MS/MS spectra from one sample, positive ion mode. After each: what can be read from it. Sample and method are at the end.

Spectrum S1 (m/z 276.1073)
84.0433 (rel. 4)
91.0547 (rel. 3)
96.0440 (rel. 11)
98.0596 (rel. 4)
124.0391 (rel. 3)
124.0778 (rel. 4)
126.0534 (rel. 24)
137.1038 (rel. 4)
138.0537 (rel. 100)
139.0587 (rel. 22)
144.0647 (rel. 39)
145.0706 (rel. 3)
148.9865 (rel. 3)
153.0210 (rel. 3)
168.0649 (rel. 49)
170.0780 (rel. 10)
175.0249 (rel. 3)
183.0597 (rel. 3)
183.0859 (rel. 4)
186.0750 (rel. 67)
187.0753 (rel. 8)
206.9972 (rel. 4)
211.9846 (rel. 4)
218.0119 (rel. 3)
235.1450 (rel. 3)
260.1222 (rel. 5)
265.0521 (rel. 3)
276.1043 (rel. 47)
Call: Ion formula C11H18NO7+; adduct and structure open. Confidence 1.00. Eluted at 0.6 min.
Peaks:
  84.0433 C4H6NO+
  96.0440 C5H6NO+
  98.0596 C5H8NO+
  126.0534 C6H8NO2+
  138.0537 C7H8NO2+
  144.0647 C6H10NO3+
  168.0649 C8H10NO3+
  186.0750 C8H12NO4+ (C3H6O3 lost)
  276.1043 C11H18NO7+ precursor

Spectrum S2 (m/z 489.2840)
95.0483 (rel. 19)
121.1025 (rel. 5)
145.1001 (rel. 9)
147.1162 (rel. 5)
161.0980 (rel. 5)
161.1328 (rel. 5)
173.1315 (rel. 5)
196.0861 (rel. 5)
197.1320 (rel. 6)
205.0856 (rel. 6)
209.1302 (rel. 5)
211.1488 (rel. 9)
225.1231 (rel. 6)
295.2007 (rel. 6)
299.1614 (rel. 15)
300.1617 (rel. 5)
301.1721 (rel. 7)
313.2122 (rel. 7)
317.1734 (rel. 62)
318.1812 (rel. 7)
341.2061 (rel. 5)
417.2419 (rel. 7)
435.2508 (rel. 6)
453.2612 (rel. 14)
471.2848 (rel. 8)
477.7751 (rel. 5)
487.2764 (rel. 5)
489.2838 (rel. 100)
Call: Ion formula C28H41O7+; adduct and structure open. Class: Steroids and steroid derivatives. Confidence 0.96. Eluted at 3.9 min.
Peaks:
  95.0483 C6H7O+
  145.1001 C11H13+
  147.1162 C11H15+
  173.1315 C13H17+
  197.1320 C15H17+
  205.0856 C12H13O3+
  299.1614 C19H23O3+
  317.1734 C19H25O4+
  318.1812 C19H26O4+•
  417.2419 C28H33O3+ (H8O4 lost)
  435.2508 C28H35O4+ (3 H2O lost)
  453.2612 C28H37O5+ (2 H2O lost)

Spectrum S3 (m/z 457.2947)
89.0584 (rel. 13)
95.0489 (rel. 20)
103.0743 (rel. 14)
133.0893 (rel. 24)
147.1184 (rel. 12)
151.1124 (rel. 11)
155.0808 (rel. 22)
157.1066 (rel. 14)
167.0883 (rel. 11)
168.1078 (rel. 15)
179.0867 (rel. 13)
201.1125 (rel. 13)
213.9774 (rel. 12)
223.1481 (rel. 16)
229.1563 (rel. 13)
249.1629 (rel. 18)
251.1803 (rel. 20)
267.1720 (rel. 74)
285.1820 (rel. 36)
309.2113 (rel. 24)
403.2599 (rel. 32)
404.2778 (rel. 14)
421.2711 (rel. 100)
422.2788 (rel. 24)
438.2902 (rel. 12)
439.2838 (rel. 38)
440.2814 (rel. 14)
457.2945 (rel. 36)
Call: Ion formula C28H41O5+; adduct and structure open. Confidence 0.97. Eluted at 3.9 min.
Peaks:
  95.0489 C6H7O+
  103.0743 C5H11O2+
  229.1563 C16H21O+
  249.1629 C19H21+
  267.1720 C19H23O+
  285.1820 C19H25O2+
  403.2599 C28H35O2+ (3 H2O lost)
  421.2711 C28H37O3+ (2 H2O lost)
  422.2788 C28H38O3+•
  439.2838 C28H39O4+ (H2O lost)
  457.2945 C28H41O5+ precursor

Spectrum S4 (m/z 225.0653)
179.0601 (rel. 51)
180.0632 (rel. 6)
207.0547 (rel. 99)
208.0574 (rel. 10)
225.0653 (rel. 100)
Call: Ion formula C13H9N2O2+; adduct and structure open. Confidence 1.00. Eluted at 4.0 min.
Peaks:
  179.0601 C12H7N2+ (CH2O2 lost)
  207.0547 C13H7N2O+ (H2O lost)
  225.0653 C13H9N2O2+ precursor

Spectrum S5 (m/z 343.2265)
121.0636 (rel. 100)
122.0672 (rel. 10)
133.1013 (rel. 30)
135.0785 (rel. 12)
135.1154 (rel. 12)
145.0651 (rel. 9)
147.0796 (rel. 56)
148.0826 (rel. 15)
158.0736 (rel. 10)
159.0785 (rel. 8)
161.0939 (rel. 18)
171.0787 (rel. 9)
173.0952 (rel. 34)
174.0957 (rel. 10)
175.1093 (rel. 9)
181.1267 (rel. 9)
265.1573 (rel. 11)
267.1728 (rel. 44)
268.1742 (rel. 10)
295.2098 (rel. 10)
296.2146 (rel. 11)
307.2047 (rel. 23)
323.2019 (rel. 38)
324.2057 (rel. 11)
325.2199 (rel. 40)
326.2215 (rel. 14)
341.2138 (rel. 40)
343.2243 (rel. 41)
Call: Ion formula C22H31O3+; adduct and structure open. Confidence 1.00. Eluted at 4.2 min.
Structure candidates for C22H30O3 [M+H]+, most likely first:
  Endrisone, CC(=O)C1CCC2C3CC(C)C4=CC(=O)C=CC4(C)C3C(O)CC12C 25%
  CC(C=O)C1CCC2C3C(O)CC4=CC(=O)C=CC4(C)C3CCC12C 22%
  CC(C=O)C1CCC2C3CCC4=CC(=O)C=CC4(C)C3CC(O)C12C 15%
  something else 38%
Peaks:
  121.0636 C8H9O+
  133.1013 C10H13+
  135.1154 C10H15+
  147.0796 C10H11O+
  159.0785 C11H11O+
  171.0787 C12H11O+
  173.0952 C12H13O+
  265.1573 C19H21O+ (C3H10O2 lost)
  267.1728 C19H23O+ (C3H8O2 lost)
  307.2047 C22H27O+ (2 H2O lost)
  343.2243 C22H31O3+ precursor

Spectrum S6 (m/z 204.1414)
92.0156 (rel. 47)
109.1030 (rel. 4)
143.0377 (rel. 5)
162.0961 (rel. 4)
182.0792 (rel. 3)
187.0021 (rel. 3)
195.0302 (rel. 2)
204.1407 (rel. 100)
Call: Likely formula C10H21NOS ([M+H]+, ion C10H22NOS+). Confidence 0.97. Eluted at 4.5 min.
Structure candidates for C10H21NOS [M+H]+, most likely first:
  Pebulate, CCCCN(CC)C(=O)SCCC 11%
  something else 89%
Peaks:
  92.0156 C2H6NOS+
  204.1407 C10H22NOS+ precursor

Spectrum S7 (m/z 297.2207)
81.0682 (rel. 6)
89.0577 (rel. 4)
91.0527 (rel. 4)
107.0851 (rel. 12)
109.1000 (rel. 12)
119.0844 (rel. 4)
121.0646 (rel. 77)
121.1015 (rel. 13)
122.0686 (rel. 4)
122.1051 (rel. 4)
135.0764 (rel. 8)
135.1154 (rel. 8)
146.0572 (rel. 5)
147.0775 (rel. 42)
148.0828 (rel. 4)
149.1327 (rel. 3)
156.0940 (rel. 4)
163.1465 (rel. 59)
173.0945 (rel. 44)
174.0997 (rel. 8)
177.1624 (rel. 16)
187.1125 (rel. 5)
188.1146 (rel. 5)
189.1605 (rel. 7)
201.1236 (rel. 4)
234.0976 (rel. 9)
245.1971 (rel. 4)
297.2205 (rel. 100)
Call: Ion formula C21H29O+; adduct and structure open. Confidence 1.00. Eluted at 5.0 min.
Structure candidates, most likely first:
  CCC1(O)CCC2C3CCC4=CC(=O)C=CC4(C)C3CCC21C as [M+H-H2O]+ 11%
  CC=C1CCC2C3CCC4=CC(=O)C=CC4(C)C3CCC12C as [M+H]+ 7%
  17beta-Hydroxy-7alpha,17-dimethylandrosta-1,4-dien-3-one, CC1CC2=CC(=O)C=CC2(C)C2CCC3(C)C(CCC3(C)O)C12 as [M+H-H2O]+ 5%
  something else 77%
Peaks:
  91.0527 C7H7+
  107.0851 C8H11+
  109.1000 C8H13+
  119.0844 C9H11+
  121.0646 C8H9O+
  135.1154 C10H15+
  163.1465 C12H19+
  173.0945 C12H13O+
  177.1624 C13H21+
  297.2205 C21H29O+ precursor

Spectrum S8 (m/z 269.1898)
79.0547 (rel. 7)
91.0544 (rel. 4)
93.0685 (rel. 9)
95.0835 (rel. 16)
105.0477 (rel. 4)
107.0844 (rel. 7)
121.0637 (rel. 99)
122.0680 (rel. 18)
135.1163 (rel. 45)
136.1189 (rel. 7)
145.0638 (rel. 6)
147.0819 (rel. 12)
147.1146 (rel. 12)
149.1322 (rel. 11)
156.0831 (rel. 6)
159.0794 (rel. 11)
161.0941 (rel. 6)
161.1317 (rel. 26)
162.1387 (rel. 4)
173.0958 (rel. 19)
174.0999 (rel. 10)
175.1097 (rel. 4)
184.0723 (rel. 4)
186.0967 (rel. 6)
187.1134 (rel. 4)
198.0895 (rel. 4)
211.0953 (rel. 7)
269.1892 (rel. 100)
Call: Ion formula C19H25O+; adduct and structure open. Confidence 1.00. Eluted at 5.0 min.
Structure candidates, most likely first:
  CC12CCC=C1C1CCC3=CC(=O)C=CC3(C)C1CC2 as [M+H]+ (in silico) 9%
  Boldenone, CC12C=CC(=O)C=C1CCC1C2CCC2(C)C(O)CCC12 as [M+H-H2O]+ 9%
  CC12C=CC(=O)C=C1CCC1C2CCC23CC2CCC13 as [M+H]+ (in silico) 3%
  something else 79%
Peaks:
  79.0547 C6H7+
  93.0685 C7H9+
  107.0844 C8H11+
  121.0637 C8H9O+
  135.1163 C10H15+
  145.0638 C10H9O+
  149.1322 C11H17+
  159.0794 C11H11O+
  161.1317 C12H17+
  173.0958 C12H13O+ (C7H12 lost)
  269.1892 C19H25O+ precursor

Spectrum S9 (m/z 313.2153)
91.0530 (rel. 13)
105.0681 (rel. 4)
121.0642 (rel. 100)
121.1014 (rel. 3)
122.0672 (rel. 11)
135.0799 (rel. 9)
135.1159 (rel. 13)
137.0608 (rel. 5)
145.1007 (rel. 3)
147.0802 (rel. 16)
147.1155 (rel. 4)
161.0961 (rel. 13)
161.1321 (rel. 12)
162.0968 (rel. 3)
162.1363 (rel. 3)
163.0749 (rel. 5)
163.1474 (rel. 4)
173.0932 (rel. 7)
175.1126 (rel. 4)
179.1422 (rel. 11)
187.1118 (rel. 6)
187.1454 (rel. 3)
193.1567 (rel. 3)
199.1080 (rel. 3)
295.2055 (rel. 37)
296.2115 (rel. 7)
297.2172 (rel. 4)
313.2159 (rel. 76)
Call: Likely formula C21H28O2 ([M+H]+, ion C21H29O2+). Confidence 0.90. Eluted at 5.2 min.
Structure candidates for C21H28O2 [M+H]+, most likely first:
  Delta(1)-progesterone, CC(=O)C1CCC2C3CCC4=CC(=O)C=CC4(C)C3CCC12C 48%
  CCCC12CCC3C(CCC4=CC(=O)C=CC43C)C1CCC2=O 5%
  18-hydroxypregna-1,4,20-trien-3-one, C=CC1CCC2C3CCC4=CC(=O)C=CC4(C)C3CCC12CO 5%
  something else 42%
Peaks:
  91.0530 C7H7+
  121.0642 C8H9O+
  135.0799 C9H11O+
  135.1159 C10H15+
  147.0802 C10H11O+
  147.1155 C11H15+
  161.0961 C11H13O+
  161.1321 C12H17+
  163.0749 C10H11O2+
  163.1474 C12H19+
  179.1422 C12H19O+
  313.2159 C21H29O2+ precursor

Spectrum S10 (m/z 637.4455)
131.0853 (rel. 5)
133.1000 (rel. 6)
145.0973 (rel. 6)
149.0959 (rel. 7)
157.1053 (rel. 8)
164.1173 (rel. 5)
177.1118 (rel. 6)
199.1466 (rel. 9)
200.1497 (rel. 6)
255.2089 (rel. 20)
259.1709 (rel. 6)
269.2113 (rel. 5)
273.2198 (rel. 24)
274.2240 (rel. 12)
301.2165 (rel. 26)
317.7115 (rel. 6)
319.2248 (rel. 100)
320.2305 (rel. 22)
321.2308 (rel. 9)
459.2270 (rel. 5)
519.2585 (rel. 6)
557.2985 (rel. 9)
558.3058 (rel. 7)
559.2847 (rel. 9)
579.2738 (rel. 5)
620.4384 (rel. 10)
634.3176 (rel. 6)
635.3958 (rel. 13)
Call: Ion formula C40H61O6+; adduct and structure open. Confidence 1.00. Eluted at 5.3 min.
Peaks:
  131.0853 C10H11+
  133.1000 C10H13+
  149.0959 C10H13O+
  199.1466 C15H19+
  255.2089 C19H27+
  273.2198 C19H29O+
  319.2248 C20H31O3+

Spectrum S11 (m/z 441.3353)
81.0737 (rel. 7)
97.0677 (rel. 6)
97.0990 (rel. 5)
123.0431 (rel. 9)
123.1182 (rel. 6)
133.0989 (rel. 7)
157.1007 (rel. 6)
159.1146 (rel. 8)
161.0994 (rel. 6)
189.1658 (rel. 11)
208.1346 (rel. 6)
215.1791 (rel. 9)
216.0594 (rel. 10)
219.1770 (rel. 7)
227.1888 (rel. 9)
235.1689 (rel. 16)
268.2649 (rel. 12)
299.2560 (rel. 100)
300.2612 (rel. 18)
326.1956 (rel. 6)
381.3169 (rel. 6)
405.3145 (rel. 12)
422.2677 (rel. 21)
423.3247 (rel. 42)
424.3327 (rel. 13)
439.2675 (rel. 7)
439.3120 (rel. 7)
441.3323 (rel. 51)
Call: Ion formula C29H45O3+; adduct and structure open. Confidence 0.98. Eluted at 5.5 min.
Peaks:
  123.0431 C7H7O2+
  157.1007 C12H13+
  215.1791 C16H23+
  235.1689 C15H23O2+
  299.2560 C18H35O3+
  405.3145 C29H41O+ (2 H2O lost)
  423.3247 C29H43O2+ (H2O lost)
  424.3327 C29H44O2+•
  441.3323 C29H45O3+ precursor

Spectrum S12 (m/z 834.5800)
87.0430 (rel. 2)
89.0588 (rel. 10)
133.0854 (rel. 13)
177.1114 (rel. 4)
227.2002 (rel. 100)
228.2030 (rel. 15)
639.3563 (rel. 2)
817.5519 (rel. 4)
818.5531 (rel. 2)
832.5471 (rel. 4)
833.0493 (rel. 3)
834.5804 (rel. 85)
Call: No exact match. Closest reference: *OCC(COP(=O)(O)OCC(CO)O*)O* with * = 3 chains, 42:2 in total ([M+NH4]+ 890.6481), shifted by -56.0626 (-C4H8). Likely C44H81O11P, observed as [M+NH4]+. The scaffold is a hypothesis. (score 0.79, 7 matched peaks). Eluted at 6.2 min.
Peaks:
  227.2002 C14H27O2+
  834.5804 C44H85NO11P+ precursor

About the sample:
Organism or sample type: Homo sapiens
Acquired on: maXis impact HD
Study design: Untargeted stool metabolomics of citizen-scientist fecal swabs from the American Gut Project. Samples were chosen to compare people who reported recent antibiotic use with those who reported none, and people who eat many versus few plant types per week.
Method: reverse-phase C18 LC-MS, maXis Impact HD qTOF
Material: stool (fecal swab)
Extract: 90% ethanol-water
Study: American Gut Phase 1 - Metabolomics
